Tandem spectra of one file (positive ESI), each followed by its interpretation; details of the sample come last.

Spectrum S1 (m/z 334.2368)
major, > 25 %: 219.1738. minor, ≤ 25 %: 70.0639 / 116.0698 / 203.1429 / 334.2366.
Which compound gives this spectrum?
C20H32NO3+; most likely C20H31NO3 as [M+H]+. No structure assigned. Class: Carboxylic acids and derivatives. tR 8.6 min.
Peak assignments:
116.0698 C5H10NO2+
203.1429 C14H19O+
219.1738 C15H23O+
334.2366 precursor
Structure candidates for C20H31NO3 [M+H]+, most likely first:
0.22 CC(C)(C)c1cc(CN2CCCC2C(=O)O)cc(C(C)(C)C)c1O (in silico)
0.78 something else

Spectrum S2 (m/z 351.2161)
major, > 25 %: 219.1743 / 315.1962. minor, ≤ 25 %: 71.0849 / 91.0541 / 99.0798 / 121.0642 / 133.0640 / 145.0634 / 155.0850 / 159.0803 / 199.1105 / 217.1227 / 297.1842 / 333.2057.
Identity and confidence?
C20H31O5+; most likely C20H30O5 as [M+H]+. No structure assigned. tR 9.4 min.
Peak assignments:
71.0849 C5H11+
91.0541 C7H7+
99.0798 C6H11O+
121.0642 C8H9O+
133.0640 C9H9O+
145.0634 C10H9O+
155.0850 C12H11+
159.0803 C11H11O+
217.1227 C14H17O2+
219.1743 C15H23O+
297.1842 C20H25O2+ (3 H2O lost)
315.1962 C20H27O3+ (2 H2O lost)
333.2057 C20H29O4+ (H2O lost)

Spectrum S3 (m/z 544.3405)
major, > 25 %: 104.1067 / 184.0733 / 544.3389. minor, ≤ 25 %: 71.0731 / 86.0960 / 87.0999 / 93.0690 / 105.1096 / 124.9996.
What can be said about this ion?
[M+H]+ of LPC 20:4, C28H50NO7P (rule-based lipid annotation). tR 12.4 min.
Peak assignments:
86.0960 C5H12N+
104.1067 C5H14NO+
124.9996 C2H6O4P+
184.0733 C5H15NO4P+
544.3389 precursor

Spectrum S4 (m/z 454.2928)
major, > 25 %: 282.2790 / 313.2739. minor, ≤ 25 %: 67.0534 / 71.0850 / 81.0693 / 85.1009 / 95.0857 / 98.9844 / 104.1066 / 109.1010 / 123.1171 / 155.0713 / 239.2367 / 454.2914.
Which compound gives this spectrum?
Fragments are those of a lysophosphatidylethanolamine. Mass fits LPE 16:0, C21H44NO7P, as [M+H]+. The spectrum gives chain length, not branching or attachment site. tR 12.7 min.
Peak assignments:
71.0850 C5H11+
81.0693 C6H9+
85.1009 C6H13+
95.0857 C7H11+
98.9844 H4O4P+
109.1010 C8H13+
123.1171 C9H15+
282.2790 C18H36NO+
313.2739 C19H37O3+
454.2914 precursor

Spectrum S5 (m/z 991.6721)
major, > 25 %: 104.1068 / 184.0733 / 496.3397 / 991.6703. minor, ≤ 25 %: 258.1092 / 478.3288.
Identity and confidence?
Composition C48H101N2O14P2+; not identified further. tR 12.8 min.
Peak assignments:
104.1068 C5H14NO+
184.0733 C5H15NO4P+
991.6703 precursor

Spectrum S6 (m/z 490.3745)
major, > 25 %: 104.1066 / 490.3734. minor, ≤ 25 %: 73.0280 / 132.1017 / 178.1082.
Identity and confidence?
Composition C26H52NO7+; not identified further. tR 13.0 min.
Peak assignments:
104.1066 C5H14NO+
132.1017 C6H14NO2+
178.1082 C7H16NO4+
490.3734 precursor
Structure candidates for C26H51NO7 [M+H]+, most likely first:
0.26 LDGCC 16:0, CCCCCCCCCCCCCCCC(=O)OCC(O)COC(OCC[N+](C)(C)C)C(=O)[O-]
0.74 something else

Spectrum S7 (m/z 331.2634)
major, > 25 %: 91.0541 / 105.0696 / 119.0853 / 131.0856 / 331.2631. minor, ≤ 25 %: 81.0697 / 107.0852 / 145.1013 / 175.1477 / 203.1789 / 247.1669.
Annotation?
Composition C22H35O2+; not identified further. tR 14.3 min.
Peak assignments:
81.0697 C6H9+
91.0541 C7H7+
105.0696 C8H9+
107.0852 C8H11+
119.0853 C9H11+
131.0856 C10H11+
145.1013 C11H13+
175.1477 C13H19+
203.1789 C15H23+
247.1669 C16H23O2+ (C6H12 lost)
331.2631 precursor

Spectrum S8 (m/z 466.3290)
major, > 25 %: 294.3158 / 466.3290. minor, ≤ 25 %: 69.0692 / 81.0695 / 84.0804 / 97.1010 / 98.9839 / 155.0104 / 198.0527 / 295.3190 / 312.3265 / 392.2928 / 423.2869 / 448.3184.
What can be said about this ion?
Composition C23H49NO6P+; not identified further. Class: Glycerophospholipids. tR 14.4 min.
Peak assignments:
84.0804 C5H10N+
98.9839 H4O4P+
155.0104 C3H8O5P+
294.3158 C20H40N+
312.3265 C20H42NO+
448.3184 C23H47NO5P+ (H2O lost)
466.3290 precursor

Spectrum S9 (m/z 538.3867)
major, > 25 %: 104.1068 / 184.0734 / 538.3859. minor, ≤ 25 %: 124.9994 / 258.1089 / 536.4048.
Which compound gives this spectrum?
lysophosphatidylcholine; LPC 19:0; C27H56NO7P; [M+H]+. tR 14.7 min.
Peak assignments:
104.1068 C5H14NO+
124.9994 C2H6O4P+
184.0734 C5H15NO4P+
538.3859 precursor

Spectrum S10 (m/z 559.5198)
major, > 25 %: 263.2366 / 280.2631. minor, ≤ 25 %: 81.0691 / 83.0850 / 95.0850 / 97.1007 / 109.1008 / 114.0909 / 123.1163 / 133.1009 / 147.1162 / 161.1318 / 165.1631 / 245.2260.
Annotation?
Composition C36H67N2O2+; not identified further. tR 14.8 min.
Peak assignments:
81.0691 C6H9+
83.0850 C6H11+
95.0850 C7H11+
97.1007 C7H13+
109.1008 C8H13+
114.0909 C6H12NO+
123.1163 C9H15+
133.1009 C10H13+
147.1162 C11H15+
161.1318 C12H17+
165.1631 C12H21+
245.2260 C18H29+
263.2366 C18H31O+
280.2631 C18H34NO+

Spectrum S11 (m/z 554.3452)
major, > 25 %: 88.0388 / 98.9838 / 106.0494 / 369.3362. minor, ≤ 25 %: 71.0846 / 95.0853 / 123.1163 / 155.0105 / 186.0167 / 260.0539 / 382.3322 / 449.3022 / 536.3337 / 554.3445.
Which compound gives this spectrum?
[M+H]+ of LPS 20:0, C26H52NO9P. tR 14.9 min.
Peak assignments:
71.0846 C5H11+
88.0388 C3H6NO2+
95.0853 C7H11+
98.9838 H4O4P+
106.0494 C3H8NO3+
155.0105 C3H8O5P+
369.3362 C23H45O3+
382.3322 C23H44NO3+
449.3022 C23H46O6P+
536.3337 C26H51NO8P+ (H2O lost)
554.3445 precursor

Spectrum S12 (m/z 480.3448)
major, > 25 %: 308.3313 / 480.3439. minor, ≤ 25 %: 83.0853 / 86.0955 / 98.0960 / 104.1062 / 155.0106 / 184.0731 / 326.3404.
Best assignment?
[M+H]+ of LPE O-19:1, C24H50NO6P. tR 15.0 min.
Peak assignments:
98.0960 C6H12N+
104.1062 C5H14NO+
155.0106 C3H8O5P+
184.0731 C5H15NO4P+
308.3313 C21H42N+
326.3404 C21H44NO+
480.3439 precursor

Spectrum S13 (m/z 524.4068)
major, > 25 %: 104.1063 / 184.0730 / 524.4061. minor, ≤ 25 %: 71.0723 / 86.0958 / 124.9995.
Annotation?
Composition C27H59NO6P+; not identified further. tR 15.1 min.
Peak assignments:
86.0958 C5H12N+
104.1063 C5H14NO+
124.9995 C2H6O4P+
184.0730 C5H15NO4P+
524.4061 precursor

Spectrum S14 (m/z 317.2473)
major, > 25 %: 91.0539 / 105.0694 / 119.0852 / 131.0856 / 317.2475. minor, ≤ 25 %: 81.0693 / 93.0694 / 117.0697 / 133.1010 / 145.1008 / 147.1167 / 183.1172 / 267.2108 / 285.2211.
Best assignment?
Composition C21H33O2+; not identified further. tR 15.2 min.
Peak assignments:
81.0693 C6H9+
91.0539 C7H7+
93.0694 C7H9+
105.0694 C8H9+
117.0697 C9H9+
119.0852 C9H11+
131.0856 C10H11+
133.1010 C10H13+
145.1008 C11H13+
147.1167 C11H15+
267.2108 C20H27+ (CH6O2 lost)
285.2211 C20H29O+ (CH4O lost)
317.2475 precursor

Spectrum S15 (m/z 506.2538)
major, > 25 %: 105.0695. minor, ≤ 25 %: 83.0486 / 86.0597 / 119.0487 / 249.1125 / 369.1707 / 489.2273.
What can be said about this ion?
Composition C30H36NO6+; not identified further. tR 15.3 min.
Peak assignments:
83.0486 C5H7O+
105.0695 C8H9+
119.0487 C8H7O+
249.1125 C14H17O4+
369.1707 C22H25O5+
489.2273 C30H33O6+ (NH3 lost)

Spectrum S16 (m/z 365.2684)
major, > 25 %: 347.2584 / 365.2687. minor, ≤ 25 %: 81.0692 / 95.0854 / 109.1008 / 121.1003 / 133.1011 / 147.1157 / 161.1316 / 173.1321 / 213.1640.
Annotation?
C22H37O4+; most likely C22H36O4 as [M+H]+. No structure assigned. tR 15.5 min.
Peak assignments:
81.0692 C6H9+
95.0854 C7H11+
109.1008 C8H13+
121.1003 C9H13+
133.1011 C10H13+
147.1157 C11H15+
161.1316 C12H17+
173.1321 C13H17+
347.2584 C22H35O3+ (H2O lost)
365.2687 precursor
Structure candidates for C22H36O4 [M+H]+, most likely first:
0.24 16-O-Acetyldarutigenol, CC(=O)OCC(O)C1(C)C=C2CCC3C(C)(C)C(O)CCC3(C)C2CC1
0.05 CC(O)C1CCC2C3CC(O)C4CC5(CCC4(C)C3CC12C)OCCO5
0.71 something else

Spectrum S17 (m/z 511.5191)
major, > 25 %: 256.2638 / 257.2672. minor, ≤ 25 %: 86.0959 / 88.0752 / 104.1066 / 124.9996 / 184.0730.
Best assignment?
Composition C32H67N2O2+; not identified further. tR 15.5 min.
Peak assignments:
86.0959 C5H12N+
88.0752 C4H10NO+
104.1066 C5H14NO+
256.2638 C16H34NO+

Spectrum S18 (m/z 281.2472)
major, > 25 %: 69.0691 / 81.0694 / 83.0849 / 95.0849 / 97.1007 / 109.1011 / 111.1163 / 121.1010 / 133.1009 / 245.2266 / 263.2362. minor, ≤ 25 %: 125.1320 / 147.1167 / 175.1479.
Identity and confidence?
Composition C18H33O2+; not identified further. tR 16.1 min.
Peak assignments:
69.0691 C5H9+
81.0694 C6H9+
83.0849 C6H11+
95.0849 C7H11+
97.1007 C7H13+
109.1011 C8H13+
111.1163 C8H15+
121.1010 C9H13+
125.1320 C9H17+
133.1009 C10H13+
147.1167 C11H15+
245.2266 C18H29+ (2 H2O lost)
263.2362 C18H31O+ (H2O lost)

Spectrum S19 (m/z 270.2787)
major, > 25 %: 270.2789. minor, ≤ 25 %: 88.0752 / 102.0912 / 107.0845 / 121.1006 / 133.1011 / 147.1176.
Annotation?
C17H36NO+; most likely C17H35NO as [M+H]+. No structure assigned. tR 16.4 min.
Peak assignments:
88.0752 C4H10NO+
102.0912 C5H12NO+
107.0845 C8H11+
121.1006 C9H13+
270.2789 precursor
Structure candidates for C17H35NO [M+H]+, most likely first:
0.42 Heptadecanamide, CCCCCCCCCCCCCCCCC(N)=O
0.07 Capsi-amide, CC(=O)NCCCCCCCCCCCCC(C)C
0.51 something else

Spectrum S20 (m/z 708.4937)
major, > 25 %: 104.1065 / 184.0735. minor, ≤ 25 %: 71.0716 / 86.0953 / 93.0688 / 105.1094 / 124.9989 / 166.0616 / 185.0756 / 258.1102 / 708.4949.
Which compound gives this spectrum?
ether phosphatidylcholine; PC O-32:6; C40H70NO7P; [M+H]+. Only the total of carbons and double bonds is known. tR 17.7 min.
Peak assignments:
86.0953 C5H12N+
104.1065 C5H14NO+
124.9989 C2H6O4P+
184.0735 C5H15NO4P+
708.4949 precursor

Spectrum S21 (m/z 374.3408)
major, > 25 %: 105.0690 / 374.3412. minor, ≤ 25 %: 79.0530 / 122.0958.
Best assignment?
C25H44NO+; most likely C25H43NO as [M+H]+. No structure assigned. Class: Fatty Acyls. tR 18.8 min.
Peak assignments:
105.0690 C8H9+
122.0958 C8H12N+
374.3412 precursor

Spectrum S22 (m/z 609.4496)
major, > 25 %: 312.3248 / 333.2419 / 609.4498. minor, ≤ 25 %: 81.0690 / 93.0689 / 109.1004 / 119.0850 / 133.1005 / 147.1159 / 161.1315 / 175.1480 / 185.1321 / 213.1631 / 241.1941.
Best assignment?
Ion formula probably C39H61O5+. tR 18.8 min.
Peak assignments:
81.0690 C6H9+
93.0689 C7H9+
109.1004 C8H13+
119.0850 C9H11+
133.1005 C10H13+
147.1159 C11H15+
161.1315 C12H17+
175.1480 C13H19+
185.1321 C14H17+
213.1631 C16H21+
241.1941 C18H25+
333.2419 C21H33O3+
609.4498 precursor

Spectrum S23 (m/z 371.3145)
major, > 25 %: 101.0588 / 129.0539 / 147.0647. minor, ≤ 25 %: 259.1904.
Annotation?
Composition C22H43O4+; not identified further. tR 18.9 min.
Peak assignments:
101.0588 C5H9O2+
129.0539 C6H9O3+
147.0647 C6H11O4+
259.1904 C14H27O4+

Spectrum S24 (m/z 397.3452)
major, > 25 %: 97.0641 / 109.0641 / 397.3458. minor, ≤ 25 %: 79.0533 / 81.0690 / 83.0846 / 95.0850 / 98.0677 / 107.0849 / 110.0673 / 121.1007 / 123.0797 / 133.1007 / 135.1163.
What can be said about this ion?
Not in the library, but it fragments like Brassicasterol (CC(C)C(C)C=CC(C)C1CCC2C3CC=C4CC(O)CCC4(C)C3CCC12C) offset by -2.0157 = -H2. Ion C28H45O+, neutral C28H44O. Reads as two fewer hydrogens (one more ring or double bond). The formula is firmer than the structure. tR 20.5 min.
Peak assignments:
79.0533 C6H7+
81.0690 C6H9+
83.0846 C6H11+
95.0850 C7H11+
97.0641 C6H9O+
107.0849 C8H11+
109.0641 C7H9O+
121.1007 C9H13+
123.0797 C8H11O+
133.1007 C10H13+
135.1163 C10H15+
397.3458 precursor

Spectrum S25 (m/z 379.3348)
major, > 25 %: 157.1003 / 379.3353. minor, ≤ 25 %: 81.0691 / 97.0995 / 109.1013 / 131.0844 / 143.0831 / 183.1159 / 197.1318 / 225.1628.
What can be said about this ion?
Composition C28H43+; not identified further. tR 20.5 min.
Peak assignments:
81.0691 C6H9+
109.1013 C8H13+
131.0844 C10H11+
157.1003 C12H13+
183.1159 C14H15+
197.1318 C15H17+
225.1628 C17H21+
379.3353 precursor
Structure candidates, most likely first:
0.07 Cc1c2c(cc3c1CCC1(C)C3CCC1C(C)CCC(C)C(C)C)CCC=C2 as [M+H]+
0.05 C=C1C(=CC=C2CCCC3(C)C2CCC3C(C)CCC(C)C(C)C)CC(O)CC1O as [M+H-2H2O]+
0.04 Cc1c2c(cc3c1CCC1(C)C3CCC1C(C)CCC(C)C(C)C)CC(O)CC2 as [M+H-H2O]+
0.84 something else

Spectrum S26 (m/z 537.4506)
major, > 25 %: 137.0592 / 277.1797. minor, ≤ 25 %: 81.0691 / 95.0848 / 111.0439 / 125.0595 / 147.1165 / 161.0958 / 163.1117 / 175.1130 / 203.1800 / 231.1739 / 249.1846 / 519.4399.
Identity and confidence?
The ion is best explained as C33H61O5+. tR 21.2 min.
Peak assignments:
111.0439 C6H7O2+
137.0592 C8H9O2+
147.1165 C11H15+
203.1800 C15H23+
231.1739 C16H23O+
249.1846 C16H25O2+
277.1797 C17H25O3+
519.4399 C33H59O4+ (H2O lost)

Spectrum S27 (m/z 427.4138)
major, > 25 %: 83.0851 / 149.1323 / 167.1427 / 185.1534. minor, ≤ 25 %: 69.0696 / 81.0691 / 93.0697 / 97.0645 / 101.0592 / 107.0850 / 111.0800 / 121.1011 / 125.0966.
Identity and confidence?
C27H55O3+; most likely C27H54O3 as [M+H]+. No structure assigned. tR 21.3 min.
Peak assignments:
69.0696 C5H9+
81.0691 C6H9+
83.0851 C6H11+
93.0697 C7H9+
97.0645 C6H9O+
107.0850 C8H11+
111.0800 C7H11O+
121.1011 C9H13+
125.0966 C8H13O+
149.1323 C11H17+
167.1427 C11H19O+
185.1534 C11H21O2+

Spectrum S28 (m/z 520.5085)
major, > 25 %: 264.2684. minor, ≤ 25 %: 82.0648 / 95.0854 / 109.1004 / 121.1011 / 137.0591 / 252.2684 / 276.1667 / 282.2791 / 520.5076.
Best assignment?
Composition C34H66NO2+; not identified further. Class: Sphingolipids. tR 22.4 min.
Peak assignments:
82.0648 C5H8N+
252.2684 C17H34N+
264.2684 C18H34N+
282.2791 C18H36NO+
520.5076 precursor

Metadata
Organism or sample type: Montastraea cavernosa
Acquired on: impact II
Preparation in this study: Syringe samples from corals extracted with solvent; LC-MS/MS on a Bruker impact II QTOF.
Sample metadata: treatment: probiotic paste; material: coral syringe sample
Project: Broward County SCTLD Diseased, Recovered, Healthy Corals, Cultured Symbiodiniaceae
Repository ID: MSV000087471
